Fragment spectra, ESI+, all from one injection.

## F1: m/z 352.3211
[95.0856,4827][C7H11+] [97.1013,1033][C7H13+] [109.1013,4255][C8H13+] [123.1169,3081][C9H15+] [137.1324,1510][C10H17+] [141.1273,1036][C9H17O+] [161.1325,1017][C12H17+] [317.2840,2527][C22H37O+ (H2O + NH3 lost)] [335.2945,10000][C22H39O2+ (NH3 lost)] [352.3182,1198][precursor]
Call: Composition C22H42NO2+; not identified further. Elutes at 1381 s.

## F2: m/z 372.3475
[116.1070,10000][C6H14NO+] [282.2794,3884][C18H36NO+ (C4H10O2 lost)] [296.3312,490][C20H42N+ (C2H4O3 lost)] [300.2900,4944][C18H38NO2+ (C4H8O lost)] [336.3265,475][C22H42NO+ (2 H2O lost)] [354.3371,1251][C22H44NO2+ (H2O lost)]
Call: Ion C22H46NO3+, likely [M+H]+ of C22H45NO3; structure open. Elutes at 1923 s.

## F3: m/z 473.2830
[305.0938,1704][C16H18O4P+] [319.1099,480][C17H20O4P+] [361.1569,7383][C20H26O4P+] [363.1719,422][C20H28O4P+] [417.2192,10000][C24H34O4P+ (C4H8 lost)] [473.2845,596][precursor]
Call: Ion C28H42O4P+, likely [M+H]+ of C28H41O4P; structure open. Likely class: Organic phosphoric acids and derivatives. Elutes at 1929 s.
Possible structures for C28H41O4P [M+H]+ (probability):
  CC(C)(C)c1cc2c(c(C(C)(C)C)c1)OP(=O)(O)Oc1c-2cc(C(C)(C)C)cc1C(C)(C)C: 0.49
  CCCc1cc2c(c(C(C)(C)C)c1)OP(=O)(O)Oc1c(cc(CCC)cc1C(C)(C)C)CC2: 0.03
  not listed: 0.48

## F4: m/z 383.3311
[105.0701,1235][C8H9+] [109.1014,990][C8H13+] [133.1013,1040][C10H13+] [159.1171,1046][C12H15+] [161.1326,3040][C12H17+] [199.1481,1091][C15H19+] [213.1640,1464][C16H21+] [309.2578,1750][C23H33+ (C4H10O lost)] [365.3208,10000][C27H41+ (H2O lost)] [383.3319,7295][precursor]
Call: Composition C27H43O+; not identified further. Likely class: Steroids and steroid derivatives. Elutes at 1266 s.

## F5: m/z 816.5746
[95.0855,978][C7H11+] [109.1009,1013][C8H13+] [127.8409,566] [135.9812,599] [165.9005,581] [184.0733,10000][C5H15NO4P+] [185.0772,1102] [187.1263,600] [441.3754,565][C30H49O2+] [631.5654,2340][C41H75O4+]
Call: Ion C44H83NO10P+, likely [M+H]+ of C44H82NO10P; structure open. Likely class: Glycerophospholipids. Elutes at 1294 s.

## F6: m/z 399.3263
[149.1326,234][C11H17+] [161.0962,285][C11H13O+] [173.0961,300][C12H13O+] [189.1638,344][C14H21+] [245.2265,1963][C18H29+] [325.2530,581][C23H33O+ (C4H10O lost)] [381.3158,5132][C27H41O+ (H2O lost)] [399.3262,10000][precursor]
Call: Composition C27H43O2+; not identified further. Likely class: Steroids and steroid derivatives. Elutes at 1362 s.
Possible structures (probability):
  CC(CCCC(C)(C)O)C1CCC2C3CC=C4CC(=O)C=CC4(C)C3CCC12C as [M+H]+: 0.29
  CC(C)C(O)CCC(C)C1CCC2C3C=CC4=CC(=O)CCC4(C)C3CCC12C as [M+H]+: 0.11
  9,10-seco-5,7,10(19),22-cholestatetraene-1,3-diol, C=C1C(=CC=C2CCCC3(C)C2CCC3C(C)C=CCC(C)C)CC(O)CC1O as [M+H]+: 0.06
  C=C(C)CCCC(C)C1CCC2C3C(O)CC4=CC(=O)CCC4(C)C3CCC12C as [M+H]+: 0.03
  7alpha,24-dihydroxycholest-4-en-3-one, CC(C)C(O)CCC(C)C1CCC2C3C(O)CC4=CC(=O)CCC4(C)C3CCC12C as [M+H-H2O]+: 0.03
  not listed: 0.48

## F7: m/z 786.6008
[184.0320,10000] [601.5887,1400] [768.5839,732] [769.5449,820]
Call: Composition C44H85NO8P+; not identified further. Likely class: Glycerophospholipids. Elutes at 1837 s.

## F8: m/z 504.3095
[120.9663,2517] [121.1013,1002][C9H13+] [129.0547,1014][C6H9O3+] [164.0085,2578] [205.1954,1279][C15H25+] [271.2422,1652][C20H31+] [341.2692,2222][C20H37O4+] [363.2898,10000][C23H39O3+] [415.2229,936][C21H36O6P+ (C4H11NO lost)] [461.2246,912]
Call: Level 3: LPE 20:3 | C25H46NO7P | [M+H]+. Elutes at 1289 s.

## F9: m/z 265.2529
[95.0858,1009][C7H11+] [97.1014,1135][C7H13+] [109.1014,1050][C8H13+] [111.1171,792][C8H15+] [121.1014,748][C9H13+] [135.1171,853][C10H15+] [149.1328,734][C11H17+] [163.1484,553][C12H19+] [247.2423,2717][C18H31+ (H2O lost)] [265.2526,10000][precursor]
Call: Composition C18H33O+; not identified further. Likely class: Fatty Acyls. Elutes at 1838 s.

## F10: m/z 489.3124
[265.0624,835][C13H14O4P+] [321.1253,4790][C17H22O4P+] [377.1880,10000][C21H30O4P+] [433.2502,1296][C25H38O4P+ (C4H8 lost)]
Call: Ion C29H46O4P+, likely [M+H]+ of C29H45O4P; structure open. Likely class: Organic phosphoric acids and derivatives. Elutes at 2072 s.
Possible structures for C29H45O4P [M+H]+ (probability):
  bis(2,4-ditert-butylphenyl) methyl phosphate, COP(=O)(Oc1ccc(C(C)(C)C)cc1C(C)(C)C)Oc1ccc(C(C)(C)C)cc1C(C)(C)C: 0.30
  Cc1cc(C(C)(C)C)c(OP(=O)(O)Oc2ccc(C(C)(C)C)cc2C(C)(C)C)c(C(C)(C)C)c1 (in silico): 0.08
  not listed: 0.62

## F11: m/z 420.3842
[95.0858,1930][C7H11+] [109.1012,1674][C8H13+] [117.0700,1349][C9H9+] [135.1173,1504][C10H15+] [149.1324,1479][C11H17+] [203.1798,1412][C15H23+] [257.2264,2131] [285.2574,1965] [367.3362,10000][C27H43+ (2 H2O + NH3 lost)] [385.3462,7544][C27H45O+ (H2O + NH3 lost)]
Call: Ion C27H50NO2+, likely [M+NH4]+ of C27H46O2; structure open. Elutes at 1319 s.
Possible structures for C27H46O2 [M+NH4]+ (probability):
  25-Hydroxycholesterol, CC(CCCC(C)(C)O)C1CCC2C3CC=C4CC(O)CCC4(C)C3CCC12C: 0.28
  cholest-5-ene-3beta,24-diol, CC(C)C(O)CCC(C)C1CCC2C3CC=C4CC(O)CCC4(C)C3CCC12C: 0.15
  20S-Hydroxycholesterol, CC(C)CCCC(C)(O)C1CCC2C3CC=C4CC(O)CCC4(C)C3CCC21C: 0.03
  not listed: 0.54

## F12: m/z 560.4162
[121.0648,8418][C8H9O+] [133.0860,10000] [135.0805,978][C9H11O+] [147.0804,2026][C10H11O+] [149.0962,1235][C10H13O+] [165.0910,4836][C10H13O2+] [177.1120,1059] [209.1169,1282][C12H17O3+] [261.2213,7500][C18H29O+] [305.2475,6113][C20H33O2+]
Call: Ion C30H58NO8+, likely [M+NH4]+ of C30H54O8; structure open. Elutes at 1236 s.
Possible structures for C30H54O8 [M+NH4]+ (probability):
  CCCCCCCCCCc1ccc(OCCOCCOCCOCCOCCOCCOCCO)cc1 (in silico): 0.12
  not listed: 0.88

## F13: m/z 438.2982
[155.0104,425][C3H8O5P+] [266.2845,10000][C18H36N+] [284.2952,4006][C18H38NO+] [364.2612,1257][C18H39NO4P+ (C3H6O2 lost)] [420.2874,1942][C21H43NO5P+ (H2O lost)] [438.2986,2042][precursor]
Call: Lipid LPE O-16:1 (C21H44NO6P, [M+H]+), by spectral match. The chain is known only by its carbons and double bonds. Class: ether lysophosphatidylethanolamine. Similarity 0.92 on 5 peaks. Elutes at 1423 s.

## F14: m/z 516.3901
[121.0648,5986][C8H9O+] [133.0860,10000] [147.0806,1245][C10H11O+] [165.0911,7671][C10H13O2+] [177.1121,2063] [209.1172,2874][C12H17O3+] [261.2214,4758][C18H29O+] [271.1541,630][C14H23O5+] [305.2476,6128] [359.2065,3560][C18H31O7+]
Call: Ion C28H54NO7+, likely [M+NH4]+ of C28H50O7; structure open. Elutes at 1204 s.

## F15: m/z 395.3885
[95.0857,4626][C7H11+] [97.1013,5547][C7H13+] [109.1013,10000][C8H13+] [111.1170,6426][C8H15+] [123.1169,6484][C9H15+] [125.1325,2133][C9H17+] [137.1325,4282][C10H17+] [149.1325,2129][C11H17+] [151.1482,5142][C11H19+] [191.1794,1885][C14H23+]
Call: Ion C26H51O2+, likely [M+H]+ of C26H50O2; structure open. Elutes at 1992 s.

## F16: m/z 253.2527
[95.0857,1758][C7H11+] [97.1013,569][C7H13+] [105.0336,118] [109.1013,1217][C8H13+] [111.1170,256][C8H15+] [123.1169,629][C9H15+] [133.0651,137] [137.1325,224][C10H17+] [151.1483,113][C11H19+] [253.2527,10000][precursor]
Call: Composition C17H33O+; not identified further. Elutes at 1465 s.
Possible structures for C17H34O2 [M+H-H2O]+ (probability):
  1-hydroxyheptadecan-4-one, CCCCCCCCCCCCCC(=O)CCCO: 0.11
  2-hydroxyheptadecan-4-one, CCCCCCCCCCCCCC(=O)CC(C)O: 0.09
  4-hydroxyheptadecan-6-one, CCCCCCCCCCCC(=O)CC(O)CCC: 0.09
  FA 17:0, CCCCCCCCCCCCCCCCC(=O)O: 0.05
  not listed: 0.66

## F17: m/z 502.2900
[120.9662,3347] [145.9978,432][C2H6NNaO3P+] [164.0085,6113][C2H8NNaO4P+] [339.2899,6338][C21H39O3+] [361.2717,948][C21H38NaO3+] [459.2485,10000][C21H41NaO7P+ (C2H5N lost)] [502.2902,2231][precursor]
Call: C23H46NO7P, [M+Na]+: LPE 18:1 or an isomer (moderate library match). The chain is known only by its carbons and double bonds. (lysophosphatidylethanolamine). Elutes at 1302 s.

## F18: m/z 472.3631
[105.0338,939][C7H5O+] [121.0648,6470][C8H9O+] [133.0860,9238] [165.0910,7476][C10H13O2+] [177.1121,1499] [209.1173,3181][C12H17O3+] [227.1272,920][C12H19O4+] [261.2210,2478] [305.2476,3862] [315.1803,10000][C16H27O6+]
Call: Ion C26H50NO6+, likely [M+NH4]+ of C26H46O6; structure open. Elutes at 1228 s.
Possible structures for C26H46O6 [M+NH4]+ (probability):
  CCCCCCCCCCc1ccc(OCCOCCOCCOCCOCCO)cc1 (in silico): 0.15
  not listed: 0.85

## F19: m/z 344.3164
[95.0857,425][C7H11+] [252.2685,461][C17H34N+ (C3H8O3 lost)] [265.2529,470][C18H33O+ (C2H9NO2 lost)] [270.2790,701][C17H36NO+ (C3H6O2 lost)] [282.2794,8188][C18H36NO+ (C2H6O2 lost)] [300.2899,10000][C18H38NO2+ (C2H4O lost)] [308.2949,1241][C20H38NO+ (2 H2O lost)] [326.3054,3113][C20H40NO2+ (H2O lost)] [344.3174,9424][precursor]
Call: Tentative composition C20H42NO3+. Elutes at 1545 s.

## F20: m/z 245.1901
[91.0544,7954][C7H7+] [105.0336,2400][C7H5O+] [105.0700,9395][C8H9+] [107.0493,2159][C7H7O+] [117.0699,4031][C9H9+] [129.0699,2957][C10H9+] [133.0648,10000][C9H9O+] [143.0855,5293][C11H11+] [161.0961,1960][C11H13O+ (C6H12 lost)] [245.1898,3245][precursor]
Call: Composition C17H25O+; not identified further. Elutes at 1357 s.

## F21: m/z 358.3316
[102.0915,10000][C5H12NO+] [282.2794,5298][C18H36NO+ (C3H8O2 lost)] [300.2900,6758][C18H38NO2+ (C3H6O lost)] [322.3108,576][C21H40NO+ (2 H2O lost)] [340.3213,1305][C21H42NO2+ (H2O lost)] [358.3321,6289][precursor]
Call: Ion C21H44NO3+, likely [M+H]+ of C21H43NO3; structure open. Elutes at 1731 s.
Possible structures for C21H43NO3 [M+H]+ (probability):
  CCCCCCCCCCCCCCC1OC(C)(C)OC1C(N)CO: 0.14
  CCCCCCCCCCCCCCC(O)C1OC(C)(C)OCC1N: 0.06
  not listed: 0.80

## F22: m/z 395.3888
[95.0858,4331][C7H11+] [97.1014,5776][C7H13+] [109.1014,10000][C8H13+] [111.1171,6646][C8H15+] [123.1170,6792][C9H15+] [125.1327,2634][C9H17+] [137.1327,4417][C10H17+] [151.1484,5918][C11H19+] [165.1640,2328][C12H21+] [191.1797,2260][C14H23+]
Call: Ion C26H51O2+, likely [M+H]+ of C26H50O2; structure open. Elutes at 1913 s.

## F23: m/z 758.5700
[184.0295,10000][C8H9O3P+•] [281.0576,1511][C13H14O5P+] [429.1697,1211] [503.1515,2207] [699.6526,627] [740.5275,922] [741.5952,574]
Call: Composition C42H81NO8P+; not identified further. Likely class: Glycerophospholipids. Elutes at 2042 s.

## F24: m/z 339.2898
[95.0857,1490][C7H11+] [97.1013,1188][C7H13+] [105.0336,748][C7H5O+] [109.1013,1165][C8H13+] [111.1170,682][C8H15+] [121.1012,1205][C9H13+] [135.1168,1060][C10H15+] [149.1325,779][C11H17+] [265.2527,583][C18H33O+ (C3H6O2 lost)] [339.2896,10000][precursor]
Call: Composition C21H39O3+; not identified further. Elutes at 1298 s.

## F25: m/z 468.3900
[133.0861,10000] [177.1123,2854] [195.1229,859][C8H19O5+] [239.1490,856][C10H23O6+] [283.1756,5791][C12H27O7+]
Call: Ion C24H54NO7+, likely [M+NH4]+ of C24H50O7; structure open. Likely class: Organooxygen compounds. Elutes at 1193 s.
Possible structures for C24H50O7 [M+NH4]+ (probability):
  Hexaethylene glycol monododecyl ether, CCCCCCCCCCCCOCCOCCOCCOCCOCCOCCO: 0.30
  CCCCCCCCCCC(C)OCCOCCOCCOCCOCCOCCO (in silico): 0.07
  CC(C)CC(C)CC(CC(C)C)OCCOCCOCCOCCOCCOCCO: 0.07
  not listed: 0.56

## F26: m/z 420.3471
[105.0700,1205][C8H9+] [164.1071,10000][C10H14NO+] [270.2794,492][C17H36NO+] [282.2795,5488][C18H36NO+] [300.2901,6978][C18H38NO2+] [384.3264,460][C26H42NO+ (2 H2O lost)] [402.3370,1064][C26H44NO2+ (H2O lost)] [420.3477,5913][precursor]
Call: Ion C26H46NO3+, likely [M+H]+ of C26H45NO3; structure open. Elutes at 1917 s.

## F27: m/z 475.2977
[105.0337,1056][C7H5O+] [251.0458,554][C12H12O4P+] [307.1094,4329][C16H20O4P+] [363.1720,10000][C20H28O4P+] [419.2341,1046][C24H36O4P+ (C4H8 lost)]
Call: Ion C28H44O4P+, likely [M+H]+ of C28H43O4P; structure open. Likely class: Organic phosphoric acids and derivatives. Elutes at 1214 s.
Possible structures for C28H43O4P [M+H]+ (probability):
  bis(2,4-ditert-butylphenyl) hydrogen phosphate, CC(C)(C)c1ccc(OP(=O)(O)Oc2ccc(C(C)(C)C)cc2C(C)(C)C)c(C(C)(C)C)c1: 0.35
  not listed: 0.65

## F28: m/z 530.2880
[93.0700,466][C7H9+] [95.0857,443][C7H11+] [103.0391,1245][C4H7O3+] [330.2794,423][C22H36NO+] [389.2689,10000][C24H37O4+]
Call: Composition C26H45NO8P+; not identified further. Likely class: Glycerophospholipids. Elutes at 1208 s.

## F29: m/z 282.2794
[95.0857,759][C7H11+] [97.1013,1035][C7H13+] [111.1170,689][C8H15+] [114.0914,730][C6H12NO+] [135.1169,731][C10H15+] [149.1326,666][C11H17+] [247.2422,1447][C18H31+ (H2O + NH3 lost)] [264.2687,676][C18H34N+ (H2O lost)] [265.2528,1092][C18H33O+ (NH3 lost)] [282.2794,10000][precursor]
Call: Ion C18H36NO+, likely [M+H]+ of C18H35NO; structure open. Likely class: Fatty Acyls. Elutes at 1580 s.

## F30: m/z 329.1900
[91.0545,491][C7H7+] [98.9844,596] [105.0338,866][C7H5O+] [105.0701,10000][C8H9+] [131.0857,1405][C10H11+] [207.1171,403][C16H15+] [209.0963,5386][C15H13O+]
Call: Tentative composition C24H25O+. Elutes at 1226 s.

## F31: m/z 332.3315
[91.0544,1660][C7H7+] [240.2687,2413][C16H34N+ (C7H8 lost)] [332.3312,10000][precursor]
Call: [M]+ of C23H42N: Benzyl-dimethyl-tetradecylammonium, CCCCCCCCCCCCCC[N+](C)(C)Cc1ccccc1, or an isomer much like it. Likely class: Benzene and substituted derivatives. Elutes at 1336 s.
Possible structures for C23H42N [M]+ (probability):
  Benzyl-dimethyl-tetradecylammonium, CCCCCCCCCCCCCC[N+](C)(C)Cc1ccccc1: 0.98
  not listed: 0.02

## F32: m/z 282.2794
[95.0856,790][C7H11+] [97.1013,1191][C7H13+] [109.1013,712][C8H13+] [111.1169,696][C8H15+] [114.0915,754][C6H12NO+] [121.1012,713][C9H13+] [135.1169,759][C10H15+] [247.2421,1232][C18H31+ (H2O + NH3 lost)] [265.2528,991][C18H33O+ (NH3 lost)] [282.2794,10000][precursor]
Call: Composition C18H36NO+; not identified further. Likely class: Fatty Acyls. Elutes at 1773 s.

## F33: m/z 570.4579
[133.0860,10000][C6H13O3+] [177.1122,2886][C8H17O4+] [327.2013,429][C14H31O8+] [371.2278,1471][C16H35O9+]
Call: Ion C29H64NO9+, likely [M+NH4]+ of C29H60O9; structure open. Likely class: Organooxygen compounds. Elutes at 1284 s.
Possible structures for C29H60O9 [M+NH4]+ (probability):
  CCCCCCCCCCCC(C)OCCOCCOCCOCCOCCOCCOCCOCCO: 0.27
  CCCCCCCCCCCCCOCCOCCOCCOCCOCCOCCOCCOCCO: 0.18
  not listed: 0.55

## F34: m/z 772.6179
[97.1014,540][C7H13+] [117.0911,606][C6H13O2+] [133.0859,5933] [177.1120,1454] [184.0733,10000][C5H15NO4P+]
Call: ether phosphatidylcholine; PC O-36:2; C44H86NO7P; [M+H]+. Elutes at 2061 s.

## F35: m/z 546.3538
[104.1072,5527][C5H14NO+] [146.9818,772][C2H5NaO4P+] [341.3048,442][C21H41O3+] [487.2800,10000][C23H45NaO7P+ (C3H9N lost)] [546.3529,1029][precursor]
Call: LPC 18:0, C26H54NO7P, [M+Na]+ (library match). Branching and the place of the chain on the backbone are not determined. Class: lysophosphatidylcholine. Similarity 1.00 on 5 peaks. Elutes at 1543 s.

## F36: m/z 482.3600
[104.1072,10000][C5H14NO+] [125.0000,426][C2H6O4P+] [184.0735,2095][C5H15NO4P+] [240.0999,449][C8H19NO5P+] [482.3596,4663][precursor]
Call: C24H52NO6P, seen as [M+H]+: LPC O-16:0. Alternative with the same formula: PC O-16:0. (ether lysophosphatidylcholine). Elutes at 1391 s.

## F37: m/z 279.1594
[149.0234,10000][C8H5O3+]
Call: Ion C16H23O4+, likely [M+H]+ of C16H22O4; structure open. Likely class: Benzene and substituted derivatives. Elutes at 1422 s.
Possible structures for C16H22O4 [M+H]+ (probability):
  Dibutyl phthalate, CCCCOC(=O)c1ccccc1C(=O)OCCCC: 0.30
  Octyl hydrogen phthalate, CCCCCCCCOC(=O)c1ccccc1C(=O)O: 0.06
  Diisobutyl phthalate, CC(C)COC(=O)c1ccccc1C(=O)OCC(C)C: 0.06
  not listed: 0.58

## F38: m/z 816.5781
[97.1012,1132][C7H13+] [111.1169,631][C8H15+] [117.0911,1036][C6H13O2+] [131.0698,481][C6H11O3+] [133.0859,10000] [177.1120,3057] [184.0733,9839][C5H15NO4P+] [185.0770,1121] [631.5652,1836][C41H75O4+] [729.4796,735]
Call: Ion C44H83NO10P+, likely [M+H]+ of C44H82NO10P; structure open. Likely class: Glycerophospholipids. Elutes at 2015 s.

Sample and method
Organism or sample type: Homo sapiens
MS platform: LTQ Orbitrap Velos
Material: primary human airway epithelial cells
Extract: MPLEx chloroform/methanol, lipid phase
Method: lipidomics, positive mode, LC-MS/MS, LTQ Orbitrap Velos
Time: 12 h
Treatment: icMERS-CoV infection
Project: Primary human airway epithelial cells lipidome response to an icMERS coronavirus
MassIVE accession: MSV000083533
